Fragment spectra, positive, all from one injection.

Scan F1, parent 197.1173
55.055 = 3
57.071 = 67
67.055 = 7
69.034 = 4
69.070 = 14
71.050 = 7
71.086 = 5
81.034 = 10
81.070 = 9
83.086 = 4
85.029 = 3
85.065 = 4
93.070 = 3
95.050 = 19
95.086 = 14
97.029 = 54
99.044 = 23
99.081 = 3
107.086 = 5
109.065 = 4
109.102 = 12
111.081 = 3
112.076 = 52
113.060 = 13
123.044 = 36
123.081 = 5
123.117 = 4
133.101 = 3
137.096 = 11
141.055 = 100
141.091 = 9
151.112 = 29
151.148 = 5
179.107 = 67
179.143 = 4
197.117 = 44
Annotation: The ion is C11H17O3+. Observed at 572 s.
Assigned peaks: 57.071: C4H9+; 67.055: C5H7+; 69.034: C4H5O+; 69.070: C5H9+; 71.050: C4H7O+; 71.086: C5H11+; 81.034: C5H5O+; 81.070: C6H9+; 83.086: C6H11+; 95.050: C6H7O+; 95.086: C7H11+; 97.029: C5H5O2+; 99.044: C5H7O2+; 107.086: C8H11+; 109.065: C7H9O+; 109.102: C8H13+; 113.060: C6H9O2+; 123.044: C7H7O2+; 123.081: C8H11O+; 123.117: C9H15+; 137.096: C9H13O+; 141.055: C7H9O3+; 141.091: C8H13O2+; 151.112: C10H15O+; 179.107: C11H15O2+; 197.117: C11H17O3+ (precursor)

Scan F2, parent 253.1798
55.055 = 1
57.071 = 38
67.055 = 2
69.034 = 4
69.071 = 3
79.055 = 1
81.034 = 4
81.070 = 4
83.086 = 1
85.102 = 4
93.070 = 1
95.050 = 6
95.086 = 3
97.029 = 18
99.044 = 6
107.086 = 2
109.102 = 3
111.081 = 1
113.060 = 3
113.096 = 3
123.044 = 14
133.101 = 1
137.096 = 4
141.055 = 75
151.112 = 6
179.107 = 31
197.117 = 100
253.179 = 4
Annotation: C15H25O3+; most likely C15H24O3 as [M+H]+. No structure assigned. Observed at 571 s.
Assigned peaks: 57.071: C4H9+; 69.034: C4H5O+; 95.050: C6H7O+; 97.029: C5H5O2+; 99.044: C5H7O2+; 123.044: C7H7O2+; 141.055: C7H9O3+; 151.112: C10H15O+; 179.107: C11H15O2+; 197.117: C11H17O3+; 253.179: C15H25O3+ (precursor)
Ranked candidates for C15H24O3 [M+H]+: 5,7-ditert-butyl-8-oxabicyclo[3.2.1]octane-3,6-dione, CC(C)(C)C1C(=O)C2(C(C)(C)C)CC(=O)CC1O2 0.09; CC(C)(C)CC(=O)C=CC=CC(=O)OC(C)(C)C (in silico) 0.04; other 0.87

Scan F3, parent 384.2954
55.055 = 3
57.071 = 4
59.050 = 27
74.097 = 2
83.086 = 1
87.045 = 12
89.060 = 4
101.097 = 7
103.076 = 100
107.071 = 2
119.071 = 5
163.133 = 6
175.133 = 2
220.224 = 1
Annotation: C18H42NO7+; most likely C18H38O7 as [M+NH4]+. No structure assigned. Likely class: Organooxygen compounds. Observed at 569 s.
Assigned peaks: 59.050: C3H7O+; 87.045: C4H7O2+; 101.097: C6H13O+; 103.076: C5H11O2+; 119.071: C5H11O3+; 163.133: C8H19O3+
Ranked candidates for C18H38O7 [M+NH4]+: CCCCOCCOCCOCOCOCCOCCOCCCC (in silico) 0.21; other 0.79

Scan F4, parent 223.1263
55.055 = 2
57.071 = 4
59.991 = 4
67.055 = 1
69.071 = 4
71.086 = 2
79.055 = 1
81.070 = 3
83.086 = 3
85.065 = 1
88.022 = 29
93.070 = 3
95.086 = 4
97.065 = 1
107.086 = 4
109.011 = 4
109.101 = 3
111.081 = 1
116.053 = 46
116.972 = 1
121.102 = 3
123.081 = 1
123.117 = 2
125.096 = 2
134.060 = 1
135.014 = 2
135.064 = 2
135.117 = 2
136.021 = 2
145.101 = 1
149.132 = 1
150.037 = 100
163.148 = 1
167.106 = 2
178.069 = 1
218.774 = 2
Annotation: C12H19N2S+; most likely C12H18N2S as [M+H]+. No structure assigned. Likely class: Benzene and substituted derivatives. Observed at 568 s.
Assigned peaks: 57.071: C4H9+; 59.991: CH2NS+; 88.022: C3H6NS+; 109.011: C6H5S+; 116.053: C5H10NS+; 150.037: C8H8NS+
Ranked candidates for C12H18N2S [M+H]+: CCN(CC)C(=S)N(C)c1ccccc1 (in silico) 0.17; other 0.83

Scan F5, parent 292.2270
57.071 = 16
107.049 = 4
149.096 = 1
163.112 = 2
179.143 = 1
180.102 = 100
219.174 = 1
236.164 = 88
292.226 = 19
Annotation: C18H30NO2+; most likely C18H29NO2 as [M+H]+. No structure assigned. Likely class: Benzene and substituted derivatives. Observed at 565 s.
Assigned peaks: 57.071: C4H9+; 180.102: C10H14NO2+; 236.164: C14H22NO2+; 292.226: C18H30NO2+ (precursor)
Ranked candidates for C18H29NO2 [M+H]+: 3-(3,5-ditert-butyl-4-hydroxyphenyl)-2-methylpropanamide, CC(Cc1cc(C(C)(C)C)c(O)c(C(C)(C)C)c1)C(N)=O 0.13; other 0.87

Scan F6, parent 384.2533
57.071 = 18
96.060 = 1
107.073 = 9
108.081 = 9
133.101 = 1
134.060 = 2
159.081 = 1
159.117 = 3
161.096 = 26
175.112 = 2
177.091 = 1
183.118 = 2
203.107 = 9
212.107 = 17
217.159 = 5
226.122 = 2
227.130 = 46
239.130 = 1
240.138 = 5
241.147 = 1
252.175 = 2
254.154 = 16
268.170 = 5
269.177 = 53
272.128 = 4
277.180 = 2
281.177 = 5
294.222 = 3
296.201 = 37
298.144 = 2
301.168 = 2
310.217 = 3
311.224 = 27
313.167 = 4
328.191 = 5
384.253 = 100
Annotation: The ion is C24H34NO3+. Observed at 556 s.
Assigned peaks: 57.071: C4H9+; 107.073: C7H9N+•; 108.081: C7H10N+; 134.060: C8H8NO+; 159.117: C12H15+; 161.096: C11H13O+; 203.107: C13H15O2+; 212.107: C14H14NO+; 217.159: C15H21O+; 227.130: C15H17NO+•; 254.154: C17H20NO+; 268.170: C18H22NO+; 269.177: C18H23NO+•; 272.128: C16H18NO3+; 294.222: C21H28N+; 296.201: C20H26NO+; 298.144: C18H20NO3+; 310.217: C21H28NO+; 328.191: C20H26NO3+; 384.253: C24H34NO3+ (precursor)

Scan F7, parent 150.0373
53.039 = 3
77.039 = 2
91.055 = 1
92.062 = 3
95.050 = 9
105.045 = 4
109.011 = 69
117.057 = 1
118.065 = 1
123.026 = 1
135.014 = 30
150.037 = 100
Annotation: The ion is C8H8NS+. Possibly formed in the source. Observed at 570 s.
Assigned peaks: 53.039: C4H5+; 109.011: C6H5S+; 135.014: C7H5NS+•; 150.037: C8H8NS+ (precursor)

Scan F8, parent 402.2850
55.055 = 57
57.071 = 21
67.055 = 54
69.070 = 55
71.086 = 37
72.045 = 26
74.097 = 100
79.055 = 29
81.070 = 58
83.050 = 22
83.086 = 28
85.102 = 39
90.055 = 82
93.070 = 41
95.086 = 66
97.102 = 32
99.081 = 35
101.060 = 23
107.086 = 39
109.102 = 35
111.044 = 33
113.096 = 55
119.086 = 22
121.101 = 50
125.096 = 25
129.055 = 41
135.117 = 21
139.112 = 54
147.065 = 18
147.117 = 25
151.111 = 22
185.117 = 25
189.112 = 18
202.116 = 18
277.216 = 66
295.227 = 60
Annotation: The ion is C21H40NO6+. Observed at 557 s.
Assigned peaks: 55.055: C4H7+; 57.071: C4H9+; 67.055: C5H7+; 69.070: C5H9+; 71.086: C5H11+; 72.045: C3H6NO+; 74.097: C4H12N+; 79.055: C6H7+; 81.070: C6H9+; 83.050: C5H7O+; 83.086: C6H11+; 85.102: C6H13+; 90.055: C3H8NO2+; 93.070: C7H9+; 95.086: C7H11+; 97.102: C7H13+; 99.081: C6H11O+; 101.060: C5H9O2+; 107.086: C8H11+; 109.102: C8H13+; 111.044: C6H7O2+; 113.096: C7H13O+; 119.086: C9H11+; 121.101: C9H13+; 125.096: C8H13O+; 129.055: C6H9O3+; 135.117: C10H15+; 139.112: C9H15O+; 147.065: C6H11O4+; 147.117: C11H15+; 151.111: C10H15O+; 185.117: C10H17O3+; 189.112: C9H17O4+; 277.216: C18H29O2+; 295.227: C18H31O3+

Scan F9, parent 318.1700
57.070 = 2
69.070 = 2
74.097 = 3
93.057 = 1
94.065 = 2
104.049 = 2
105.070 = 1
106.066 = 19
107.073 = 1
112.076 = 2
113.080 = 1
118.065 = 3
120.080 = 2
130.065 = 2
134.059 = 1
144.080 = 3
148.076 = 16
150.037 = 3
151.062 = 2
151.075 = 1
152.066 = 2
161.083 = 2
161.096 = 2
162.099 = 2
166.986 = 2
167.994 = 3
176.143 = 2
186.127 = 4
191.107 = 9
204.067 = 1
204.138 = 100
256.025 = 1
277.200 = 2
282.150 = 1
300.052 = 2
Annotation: The ion is C18H24NO4+. Observed at 566 s.
Assigned peaks: 106.066: C7H8N+; 148.076: C9H10NO+; 191.107: C12H15O2+; 204.138: C13H18NO+

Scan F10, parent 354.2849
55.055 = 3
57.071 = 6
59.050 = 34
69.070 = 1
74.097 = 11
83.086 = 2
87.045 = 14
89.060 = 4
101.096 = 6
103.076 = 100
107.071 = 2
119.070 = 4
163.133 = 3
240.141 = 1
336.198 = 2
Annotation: C17H40NO6+; most likely C17H36O6 as [M+NH4]+. No structure assigned. Likely class: Organooxygen compounds. Observed at 568 s.
Assigned peaks: 57.071: C4H9+; 59.050: C3H7O+; 87.045: C4H7O2+; 101.096: C6H13O+; 103.076: C5H11O2+; 119.070: C5H11O3+
Ranked candidates for C17H36O6 [M+NH4]+: CCCCOCCOCCOCOCCOCCOCCCC 0.42; other 0.58

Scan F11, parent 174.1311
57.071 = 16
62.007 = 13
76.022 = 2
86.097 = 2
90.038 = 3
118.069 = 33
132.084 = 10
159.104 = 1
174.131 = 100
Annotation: C9H20NS+; most likely C9H19NS as [M+H]+. No structure assigned. Observed at 564 s.
Assigned peaks: 57.071: C4H9+; 62.007: CH4NS+; 76.022: C2H6NS+; 86.097: C5H12N+; 90.038: C3H8NS+; 118.069: C5H12NS+; 132.084: C6H14NS+; 174.131: C9H20NS+ (precursor)
Ranked candidates for C9H19NS [M+H]+: N,N-dibutylmethanethioamide, CCCCN(C=S)CCCC 0.22; other 0.78

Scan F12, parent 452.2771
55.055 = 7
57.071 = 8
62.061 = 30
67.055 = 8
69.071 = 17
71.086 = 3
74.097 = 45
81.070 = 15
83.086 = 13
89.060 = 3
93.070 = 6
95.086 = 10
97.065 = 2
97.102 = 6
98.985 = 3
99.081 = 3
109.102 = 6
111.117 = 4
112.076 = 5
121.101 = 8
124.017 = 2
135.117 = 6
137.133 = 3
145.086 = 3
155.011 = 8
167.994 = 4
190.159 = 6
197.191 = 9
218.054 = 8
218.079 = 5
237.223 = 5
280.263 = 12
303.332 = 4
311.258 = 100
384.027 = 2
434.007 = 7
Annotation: Fragments are those of a lysophosphatidylethanolamine. Mass fits LPE 16:1, C21H42NO7P, as [M+H]+. Observed at 563 s.
Assigned peaks: 55.055: C4H7+; 57.071: C4H9+; 62.061: C2H8NO+; 67.055: C5H7+; 69.071: C5H9+; 74.097: C4H12N+; 81.070: C6H9+; 83.086: C6H11+; 93.070: C7H9+; 95.086: C7H11+; 97.102: C7H13+; 109.102: C8H13+; 112.076: C6H10NO+; 121.101: C9H13+; 135.117: C10H15+; 155.011: C3H8O5P+; 190.159: C13H20N+; 197.191: C13H25O+; 218.079: C5H17NO6P+

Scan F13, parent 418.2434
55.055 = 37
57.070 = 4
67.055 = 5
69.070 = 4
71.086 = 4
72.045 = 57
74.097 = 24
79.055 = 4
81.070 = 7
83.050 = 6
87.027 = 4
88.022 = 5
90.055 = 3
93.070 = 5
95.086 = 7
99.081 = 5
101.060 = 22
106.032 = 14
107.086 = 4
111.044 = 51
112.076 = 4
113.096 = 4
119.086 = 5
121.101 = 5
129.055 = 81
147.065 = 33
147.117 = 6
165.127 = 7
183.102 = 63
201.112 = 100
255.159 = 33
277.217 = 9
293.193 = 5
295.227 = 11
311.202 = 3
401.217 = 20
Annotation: The ion is C20H36NO8+. Observed at 559 s.
Assigned peaks: 55.055: C4H7+; 67.055: C5H7+; 69.070: C5H9+; 71.086: C5H11+; 81.070: C6H9+; 83.050: C5H7O+; 93.070: C7H9+; 95.086: C7H11+; 99.081: C6H11O+; 101.060: C5H9O2+; 107.086: C8H11+; 111.044: C6H7O2+; 113.096: C7H13O+; 119.086: C9H11+; 121.101: C9H13+; 129.055: C6H9O3+; 147.065: C6H11O4+; 147.117: C11H15+; 165.127: C11H17O+; 183.102: C10H15O3+; 201.112: C10H17O4+; 255.159: C14H23O4+; 277.217: C18H29O2+

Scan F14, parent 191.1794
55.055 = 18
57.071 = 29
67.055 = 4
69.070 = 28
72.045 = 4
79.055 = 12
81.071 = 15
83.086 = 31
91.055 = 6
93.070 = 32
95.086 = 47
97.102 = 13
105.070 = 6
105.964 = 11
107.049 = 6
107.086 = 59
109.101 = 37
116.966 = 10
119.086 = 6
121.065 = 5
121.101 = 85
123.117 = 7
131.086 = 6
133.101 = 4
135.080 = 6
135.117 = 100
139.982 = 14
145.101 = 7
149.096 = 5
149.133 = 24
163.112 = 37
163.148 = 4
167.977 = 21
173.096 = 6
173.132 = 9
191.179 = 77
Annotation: The ion is C14H23+. Observed at 557 s.
Assigned peaks: 55.055: C4H7+; 57.071: C4H9+; 67.055: C5H7+; 69.070: C5H9+; 79.055: C6H7+; 81.071: C6H9+; 83.086: C6H11+; 91.055: C7H7+; 93.070: C7H9+; 95.086: C7H11+; 97.102: C7H13+; 105.070: C8H9+; 107.086: C8H11+; 109.101: C8H13+; 119.086: C9H11+; 121.101: C9H13+; 123.117: C9H15+; 133.101: C10H13+; 135.117: C10H15+; 149.133: C11H17+; 191.179: C14H23+ (precursor)

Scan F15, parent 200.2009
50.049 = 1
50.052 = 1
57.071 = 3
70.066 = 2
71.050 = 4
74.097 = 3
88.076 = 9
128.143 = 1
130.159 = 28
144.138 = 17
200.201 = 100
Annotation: C12H26NO+; most likely C12H25NO as [M+H]+. No structure assigned. Observed at 567 s.
Assigned peaks: 57.071: C4H9+; 70.066: C4H8N+; 71.050: C4H7O+; 74.097: C4H12N+; 88.076: C4H10NO+; 130.159: C8H20N+; 144.138: C8H18NO+; 200.201: C12H26NO+ (precursor)
Ranked candidates for C12H25NO [M+H]+: N,N-dibutylbutanamide, CCCCN(CCCC)C(=O)CCC 0.47; other 0.53

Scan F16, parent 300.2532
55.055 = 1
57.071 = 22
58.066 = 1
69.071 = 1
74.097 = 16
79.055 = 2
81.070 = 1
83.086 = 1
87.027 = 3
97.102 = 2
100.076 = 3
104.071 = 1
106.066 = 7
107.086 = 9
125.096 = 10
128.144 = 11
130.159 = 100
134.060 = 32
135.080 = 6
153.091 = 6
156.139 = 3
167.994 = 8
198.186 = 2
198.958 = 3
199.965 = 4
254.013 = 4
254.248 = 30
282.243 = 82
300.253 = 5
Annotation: C17H34NO3+; most likely C17H33NO3 as [M+H]+. No structure assigned. Likely class: Fatty Acyls. Observed at 564 s.
Assigned peaks: 57.071: C4H9+; 74.097: C4H12N+; 106.066: C7H8N+; 107.086: C8H11+; 125.096: C8H13O+; 128.144: C8H18N+; 130.159: C8H20N+; 135.080: C9H11O+; 153.091: C9H13O2+; 254.248: C16H32NO+; 282.243: C17H32NO2+; 300.253: C17H34NO3+ (precursor)
Ranked candidates for C17H33NO3 [M+H]+: 9-(octylamino)-9-oxononanoic acid, CCCCCCCCNC(=O)CCCCCCCC(=O)O 0.30; CCCCN(CCCC)C(=O)CCCCCCCC(=O)O (in silico) 0.09; other 0.61

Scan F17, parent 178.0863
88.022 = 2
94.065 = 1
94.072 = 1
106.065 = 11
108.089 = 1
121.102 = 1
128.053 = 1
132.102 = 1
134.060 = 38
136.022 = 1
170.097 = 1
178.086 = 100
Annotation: The ion is C10H12NO2+. Observed at 555 s.
Assigned peaks: 106.065: C7H8N+; 134.060: C8H8NO+; 178.086: C10H12NO2+ (precursor)

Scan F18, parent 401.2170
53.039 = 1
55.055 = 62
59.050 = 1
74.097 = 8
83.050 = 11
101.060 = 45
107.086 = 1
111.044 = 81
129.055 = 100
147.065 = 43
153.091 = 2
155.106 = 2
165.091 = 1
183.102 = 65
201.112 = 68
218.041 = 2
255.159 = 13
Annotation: The ion is C20H33O8+. Likely class: Carboxylic acids and derivatives. Observed at 559 s.
Assigned peaks: 55.055: C4H7+; 83.050: C5H7O+; 101.060: C5H9O2+; 111.044: C6H7O2+; 129.055: C6H9O3+; 147.065: C6H11O4+; 183.102: C10H15O3+; 201.112: C10H17O4+; 255.159: C14H23O4+

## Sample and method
MS platform: Q Exactive HF
Study design: Exo-metabolomics of culture supernatant from iron oxidizing bacteria, compared with medium blanks. Supernatants were solid phase extracted and analysed by untargeted LC-MS/MS.
Preparation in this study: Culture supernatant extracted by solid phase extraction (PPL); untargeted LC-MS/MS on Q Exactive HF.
Material: culture supernatant
Extract: solid phase extraction (PPL)
Dataset: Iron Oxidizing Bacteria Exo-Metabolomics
Tags: Non-targeted Metabolomics, Iron Oxidizing Bacteria, Exo-Metabolome
